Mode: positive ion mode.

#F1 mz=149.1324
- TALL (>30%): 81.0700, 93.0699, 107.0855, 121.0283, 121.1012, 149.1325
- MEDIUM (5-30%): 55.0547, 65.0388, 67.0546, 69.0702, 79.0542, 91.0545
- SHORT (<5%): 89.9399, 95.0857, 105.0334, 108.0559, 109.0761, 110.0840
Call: Composition C11H17+; not identified further. tR 419 s.
Fragment ions: 55.0547: C4H7+ loss of C7H10; 65.0388: C5H5+ loss of C6H12; 67.0546: C5H7+ loss of C6H10; 69.0702: C5H9+ loss of C6H8; 79.0542: C6H7+ loss of C5H10; 81.0700: C6H9+ loss of C5H8; 91.0545: C7H7+ loss of C4H10; 93.0699: C7H9+ loss of C4H8; 107.0855: C8H11+ loss of C3H6; 121.1012: C9H13+ loss of C2H4; 149.1325: precursor

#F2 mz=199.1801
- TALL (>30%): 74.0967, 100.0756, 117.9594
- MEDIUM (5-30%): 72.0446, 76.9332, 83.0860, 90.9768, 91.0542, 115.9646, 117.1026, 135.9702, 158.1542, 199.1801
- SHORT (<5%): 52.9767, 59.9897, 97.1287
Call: Likely formula C11H22N2O ([M+H]+, ion C11H23N2O+). Likely class: Organic carbonic acids and derivatives. tR 490 s.
Fragment ions: 72.0446: C3H6NO+; 74.0967: C4H12N+; 83.0860: C6H11+; 91.0542: C7H7+; 100.0756: C5H10NO+ loss of C6H13N; 117.1026: C5H13N2O+ loss of C6H10; 158.1542: C9H20NO+ loss of C2H3N; 199.1801: precursor
Candidates for C11H22N2O [M+H]+, with the chance of each: 3-cyclohexyl-1,1-diethylurea, CCN(CC)C(=O)NC1CCCCC1 38%; other 62%

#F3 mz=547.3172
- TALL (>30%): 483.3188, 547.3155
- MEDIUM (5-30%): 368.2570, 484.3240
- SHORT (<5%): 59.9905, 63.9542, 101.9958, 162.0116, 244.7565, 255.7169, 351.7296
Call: Unassigned. tR 358 s.

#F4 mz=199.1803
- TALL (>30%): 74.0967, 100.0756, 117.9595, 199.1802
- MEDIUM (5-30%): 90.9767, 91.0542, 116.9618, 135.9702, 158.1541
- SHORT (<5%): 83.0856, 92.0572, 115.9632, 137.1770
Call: Likely formula C11H22N2O ([M+H]+, ion C11H23N2O+). Likely class: Organic carbonic acids and derivatives. tR 520 s.
Fragment ions: 74.0967: C4H12N+; 83.0856: C6H11+; 91.0542: C7H7+; 100.0756: C5H10NO+ loss of C6H13N; 158.1541: C9H20NO+ loss of C2H3N; 199.1802: precursor
Candidates for C11H22N2O [M+H]+, with the chance of each: 3-cyclohexyl-1,1-diethylurea, CCN(CC)C(=O)NC1CCCCC1 38%; other 62%

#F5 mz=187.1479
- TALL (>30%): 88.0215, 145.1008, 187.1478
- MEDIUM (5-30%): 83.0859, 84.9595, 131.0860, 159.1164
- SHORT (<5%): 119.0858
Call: Composition C14H19+; not identified further. Possibly formed in the source. tR 384 s.
Fragment ions: 83.0859: C6H11+; 119.0858: C9H11+ loss of C5H8; 131.0860: C10H11+ loss of C4H8; 145.1008: C11H13+ loss of C3H6; 159.1164: C12H15+ loss of C2H4; 187.1478: precursor

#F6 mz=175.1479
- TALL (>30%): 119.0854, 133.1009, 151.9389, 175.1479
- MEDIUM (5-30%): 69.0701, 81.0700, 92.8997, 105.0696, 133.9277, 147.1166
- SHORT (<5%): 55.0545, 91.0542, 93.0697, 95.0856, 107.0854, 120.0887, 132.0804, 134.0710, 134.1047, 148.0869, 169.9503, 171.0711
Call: Composition C13H19+; not identified further. tR 486 s.
Fragment ions: 69.0701: C5H9+; 81.0700: C6H9+ loss of C7H10; 91.0542: C7H7+ loss of C6H12; 95.0856: C7H11+ loss of C6H8; 105.0696: C8H9+ loss of C5H10; 107.0854: C8H11+ loss of C5H8; 119.0854: C9H11+ loss of C4H8; 133.1009: C10H13+ loss of C3H6; 147.1166: C11H15+ loss of C2H4; 175.1479: precursor

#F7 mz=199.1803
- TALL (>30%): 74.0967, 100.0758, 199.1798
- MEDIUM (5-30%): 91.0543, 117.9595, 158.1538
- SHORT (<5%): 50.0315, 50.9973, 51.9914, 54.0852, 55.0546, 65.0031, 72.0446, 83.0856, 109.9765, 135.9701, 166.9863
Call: Likely formula C11H22N2O ([M+H]+, ion C11H23N2O+). Likely class: Organic carbonic acids and derivatives. tR 551 s.
Fragment ions: 72.0446: C3H6NO+; 74.0967: C4H12N+; 83.0856: C6H11+; 91.0543: C7H7+; 100.0758: C5H10NO+ loss of C6H13N; 158.1538: C9H20NO+ loss of C2H3N; 199.1798: precursor
Candidates for C11H22N2O [M+H]+, with the chance of each: 3-cyclohexyl-1,1-diethylurea, CCN(CC)C(=O)NC1CCCCC1 38%; other 62%

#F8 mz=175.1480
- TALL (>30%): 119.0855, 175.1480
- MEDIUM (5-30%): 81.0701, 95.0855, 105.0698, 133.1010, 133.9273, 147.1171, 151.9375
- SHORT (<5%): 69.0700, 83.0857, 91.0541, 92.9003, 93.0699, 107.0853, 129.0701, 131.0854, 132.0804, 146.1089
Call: Composition C13H19+; not identified further. tR 369 s.
Fragment ions: 69.0700: C5H9+; 81.0701: C6H9+ loss of C7H10; 91.0541: C7H7+ loss of C6H12; 93.0699: C7H9+ loss of C6H10; 95.0855: C7H11+ loss of C6H8; 105.0698: C8H9+ loss of C5H10; 107.0853: C8H11+ loss of C5H8; 119.0855: C9H11+ loss of C4H8; 131.0854: C10H11+ loss of C3H8; 133.1010: C10H13+ loss of C3H6; 147.1171: C11H15+ loss of C2H4; 175.1480: precursor
Candidates for C13H20O [M+H-H2O]+, with the chance of each: 2,5,5-trimethyl-1,3,6,7-tetrahydronaphthalen-2-ol, CC1(O)CC=C2C(=CCCC2(C)C)C1 12%; CC1=CC2=CC(O)CC(C)(C)C2CC1 (in silico) 3%; other 85%

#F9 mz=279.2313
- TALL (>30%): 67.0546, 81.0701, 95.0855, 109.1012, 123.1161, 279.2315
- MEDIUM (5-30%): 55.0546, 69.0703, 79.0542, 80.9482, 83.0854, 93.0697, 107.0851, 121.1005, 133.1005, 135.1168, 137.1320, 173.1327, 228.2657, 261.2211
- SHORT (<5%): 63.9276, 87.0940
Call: Composition C18H31O2+; not identified further. Likely class: Fatty Acyls. tR 371 s.
Fragment ions: 55.0546: C4H7+; 67.0546: C5H7+; 69.0703: C5H9+; 79.0542: C6H7+; 81.0701: C6H9+; 83.0854: C6H11+; 93.0697: C7H9+; 95.0855: C7H11+; 107.0851: C8H11+; 109.1012: C8H13+; 121.1005: C9H13+; 123.1161: C9H15+; 133.1005: C10H13+; 135.1168: C10H15+; 137.1320: C10H17+; 261.2211: C18H29O+ loss of H2O; 279.2315: precursor

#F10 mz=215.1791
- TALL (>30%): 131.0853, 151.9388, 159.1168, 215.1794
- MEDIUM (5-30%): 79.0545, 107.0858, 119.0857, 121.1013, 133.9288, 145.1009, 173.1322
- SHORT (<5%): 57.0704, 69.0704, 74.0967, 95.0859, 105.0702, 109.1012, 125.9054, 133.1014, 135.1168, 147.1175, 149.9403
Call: Composition C16H23+; not identified further. tR 485 s.
Fragment ions: 57.0704: C4H9+; 69.0704: C5H9+; 79.0545: C6H7+; 95.0859: C7H11+; 105.0702: C8H9+; 107.0858: C8H11+; 109.1012: C8H13+; 119.0857: C9H11+ loss of C7H12; 121.1013: C9H13+ loss of C7H10; 131.0853: C10H11+ loss of C6H12; 133.1014: C10H13+ loss of C6H10; 135.1168: C10H15+ loss of C6H8; 145.1009: C11H13+ loss of C5H10; 147.1175: C11H15+ loss of C5H8; 159.1168: C12H15+ loss of C4H8; 173.1322: C13H17+ loss of C3H6; 215.1794: precursor

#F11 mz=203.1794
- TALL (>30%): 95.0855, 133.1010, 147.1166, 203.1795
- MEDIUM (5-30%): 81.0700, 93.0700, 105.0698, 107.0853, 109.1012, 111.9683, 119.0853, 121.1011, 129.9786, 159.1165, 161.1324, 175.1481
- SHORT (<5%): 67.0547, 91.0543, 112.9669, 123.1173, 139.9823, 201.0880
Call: Composition C15H23+; not identified further. tR 422 s.
Fragment ions: 67.0547: C5H7+; 81.0700: C6H9+; 91.0543: C7H7+; 93.0700: C7H9+; 95.0855: C7H11+; 105.0698: C8H9+ loss of C7H14; 107.0853: C8H11+ loss of C7H12; 109.1012: C8H13+ loss of C7H10; 119.0853: C9H11+ loss of C6H12; 121.1011: C9H13+ loss of C6H10; 123.1173: C9H15+ loss of C6H8; 133.1010: C10H13+ loss of C5H10; 147.1166: C11H15+ loss of C4H8; 159.1165: C12H15+ loss of C3H8; 161.1324: C12H17+ loss of C3H6; 175.1481: C13H19+ loss of C2H4; 203.1795: precursor

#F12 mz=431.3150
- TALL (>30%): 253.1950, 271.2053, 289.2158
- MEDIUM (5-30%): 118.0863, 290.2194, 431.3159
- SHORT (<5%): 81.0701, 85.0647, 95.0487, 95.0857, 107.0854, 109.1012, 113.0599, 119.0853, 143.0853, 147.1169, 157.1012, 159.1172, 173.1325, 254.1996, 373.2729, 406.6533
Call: Likely formula C27H42O4 ([M+H]+, ion C27H43O4+). tR 349 s.
Fragment ions: 159.1172: C12H15+; 253.1950: C19H25+; 271.2053: C19H27O+; 289.2158: C19H29O2+; 431.3159: precursor
Candidates for C27H42O4 [M+H]+, with the chance of each: 1beta-Hydroxycrabbogenin, C=C1CCC2(OC1)OC1CC3C4CCC5CC(O)CC(O)C5(C)C4CCC3(C)C1C2C 13%; other 87%

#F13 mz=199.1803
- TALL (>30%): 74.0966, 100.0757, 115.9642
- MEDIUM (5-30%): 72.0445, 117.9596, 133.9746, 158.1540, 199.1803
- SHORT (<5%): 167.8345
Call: Likely formula C11H22N2O ([M+H]+, ion C11H23N2O+). Likely class: Organic carbonic acids and derivatives. tR 581 s.
Fragment ions: 72.0445: C3H6NO+; 74.0966: C4H12N+; 100.0757: C5H10NO+ loss of C6H13N; 158.1540: C9H20NO+ loss of C2H3N; 199.1803: precursor
Candidates for C11H22N2O [M+H]+, with the chance of each: 3-cyclohexyl-1,1-diethylurea, CCN(CC)C(=O)NC1CCCCC1 19%; other 81%

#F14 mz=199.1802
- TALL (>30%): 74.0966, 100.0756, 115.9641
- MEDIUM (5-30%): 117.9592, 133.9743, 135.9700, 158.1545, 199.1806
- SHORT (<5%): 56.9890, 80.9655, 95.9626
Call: Likely formula C11H22N2O ([M+H]+, ion C11H23N2O+). Likely class: Organic carbonic acids and derivatives. tR 612 s.
Fragment ions: 74.0966: C4H12N+; 100.0756: C5H10NO+ loss of C6H13N; 158.1545: C9H20NO+ loss of C2H3N; 199.1806: precursor
Candidates for C11H22N2O [M+H]+, with the chance of each: 3-cyclohexyl-1,1-diethylurea, CCN(CC)C(=O)NC1CCCCC1 19%; other 81%

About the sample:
Sample origin: Mus musculus
Acquired on: Q Exactive
Study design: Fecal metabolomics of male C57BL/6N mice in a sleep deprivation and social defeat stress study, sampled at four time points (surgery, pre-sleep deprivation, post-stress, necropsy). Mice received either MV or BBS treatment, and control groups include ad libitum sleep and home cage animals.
Time: surgery
Material: stool
Sleep: ad libitum
Method: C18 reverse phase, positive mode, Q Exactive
Extract: methanol-water (1:1)
Strain: C57BL/6N
Treatment: BBS (control)
Latitude and longitude as deposited: 42.06 N, 87.67 W
Project: ONR Primary - Stool
